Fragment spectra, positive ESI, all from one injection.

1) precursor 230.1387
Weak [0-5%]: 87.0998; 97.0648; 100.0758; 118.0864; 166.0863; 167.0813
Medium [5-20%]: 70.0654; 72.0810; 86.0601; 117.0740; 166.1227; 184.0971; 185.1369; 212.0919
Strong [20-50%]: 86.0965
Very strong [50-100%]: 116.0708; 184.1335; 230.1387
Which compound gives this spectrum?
Ion C11H20NO4+, likely [M+H]+ of C11H19NO4; structure open. Likely class: Carboxylic acids and derivatives. (p = 0.95). Retention 61 s.

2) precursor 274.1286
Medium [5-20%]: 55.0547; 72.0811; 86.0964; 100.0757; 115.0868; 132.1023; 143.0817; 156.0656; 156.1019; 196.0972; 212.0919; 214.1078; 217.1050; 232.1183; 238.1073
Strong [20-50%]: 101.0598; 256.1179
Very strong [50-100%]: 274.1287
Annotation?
The ion is C12H20NO6+. (p = 0.99). Retention 65 s.

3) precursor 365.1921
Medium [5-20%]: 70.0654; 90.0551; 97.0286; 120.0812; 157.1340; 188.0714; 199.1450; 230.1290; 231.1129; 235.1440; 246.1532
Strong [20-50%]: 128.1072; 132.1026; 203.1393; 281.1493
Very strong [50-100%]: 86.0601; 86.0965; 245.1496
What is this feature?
Ion C15H29N2O8+, likely [M+H]+ of C15H28N2O8; structure open. Likely class: Carboxylic acids and derivatives. (p = 0.92). Retention 70 s.

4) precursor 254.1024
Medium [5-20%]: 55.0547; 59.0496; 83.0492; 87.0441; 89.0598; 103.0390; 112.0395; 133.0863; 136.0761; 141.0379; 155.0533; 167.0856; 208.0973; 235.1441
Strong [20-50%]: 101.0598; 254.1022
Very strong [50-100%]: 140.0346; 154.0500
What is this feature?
The ion is C12H16NO5+. (p = 0.99). Retention 70 s.

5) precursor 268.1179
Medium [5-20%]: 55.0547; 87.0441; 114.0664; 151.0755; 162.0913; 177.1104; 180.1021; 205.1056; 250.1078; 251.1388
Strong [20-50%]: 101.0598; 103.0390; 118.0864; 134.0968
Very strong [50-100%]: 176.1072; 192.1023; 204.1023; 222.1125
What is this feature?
The ion is C13H18NO5+. (p = 0.99). Retention 72 s.

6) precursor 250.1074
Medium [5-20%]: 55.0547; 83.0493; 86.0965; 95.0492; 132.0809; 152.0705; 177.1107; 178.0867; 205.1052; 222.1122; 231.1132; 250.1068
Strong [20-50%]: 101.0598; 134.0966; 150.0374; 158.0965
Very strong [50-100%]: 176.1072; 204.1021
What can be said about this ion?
The ion is C13H16NO4+. (p = 1.00). Retention 72 s.

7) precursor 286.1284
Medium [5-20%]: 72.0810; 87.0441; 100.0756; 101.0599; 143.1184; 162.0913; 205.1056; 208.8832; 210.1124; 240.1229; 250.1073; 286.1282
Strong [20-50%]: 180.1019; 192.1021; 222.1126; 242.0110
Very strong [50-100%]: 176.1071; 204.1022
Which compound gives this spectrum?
Ion C13H20NO6+, likely [M+H]+ of C13H19NO6; structure open. (p = 0.92). Retention 73 s.

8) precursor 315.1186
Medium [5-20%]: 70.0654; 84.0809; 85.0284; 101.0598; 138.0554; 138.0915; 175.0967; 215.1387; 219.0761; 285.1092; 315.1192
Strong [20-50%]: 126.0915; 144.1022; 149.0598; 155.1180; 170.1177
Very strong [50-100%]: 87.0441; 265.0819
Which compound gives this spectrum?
Ion C13H19N2O7+; neutral C13H18N2O7, RDBE 6; structure open. Retention 74 s.

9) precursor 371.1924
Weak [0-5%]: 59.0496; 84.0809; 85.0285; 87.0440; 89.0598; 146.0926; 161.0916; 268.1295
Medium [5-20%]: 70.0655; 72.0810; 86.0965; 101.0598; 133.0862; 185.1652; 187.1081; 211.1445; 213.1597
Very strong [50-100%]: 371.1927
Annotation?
Ion formula probably C16H27N4O6+. (p = 0.83). Retention 74 s.

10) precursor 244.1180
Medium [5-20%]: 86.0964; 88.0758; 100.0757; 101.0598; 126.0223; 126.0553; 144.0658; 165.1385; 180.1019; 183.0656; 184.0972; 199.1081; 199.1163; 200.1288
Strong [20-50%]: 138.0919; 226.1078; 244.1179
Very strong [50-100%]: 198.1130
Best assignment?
The ion is C11H18NO5+. Likely class: Carboxylic acids and derivatives. (p = 1.00). Retention 74 s.

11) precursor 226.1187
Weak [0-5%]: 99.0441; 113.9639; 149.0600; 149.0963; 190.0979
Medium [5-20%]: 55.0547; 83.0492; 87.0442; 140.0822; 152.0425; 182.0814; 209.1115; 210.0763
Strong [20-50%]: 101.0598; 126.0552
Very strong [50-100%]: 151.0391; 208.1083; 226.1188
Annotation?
Ion C10H16N3O3+, likely [M+H]+ of C10H15N3O3; structure open. (p = 0.90). Retention 75 s.

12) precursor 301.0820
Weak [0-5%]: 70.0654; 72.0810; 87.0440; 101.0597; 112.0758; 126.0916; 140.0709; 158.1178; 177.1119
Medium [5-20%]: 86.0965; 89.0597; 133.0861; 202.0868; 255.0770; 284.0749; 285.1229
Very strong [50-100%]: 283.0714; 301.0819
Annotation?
Ion C15H13N2O5+, likely [M+H]+ of C15H12N2O5; structure open. (p = 0.94). Retention 82 s.
Structure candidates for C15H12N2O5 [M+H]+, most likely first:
0.43 CN(C)c1ccc2nc3c(C(=O)O)cc(=O)c(O)c-3oc2c1
0.57 other

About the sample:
Organism: Homo sapiens
MS platform: Q Exactive
Study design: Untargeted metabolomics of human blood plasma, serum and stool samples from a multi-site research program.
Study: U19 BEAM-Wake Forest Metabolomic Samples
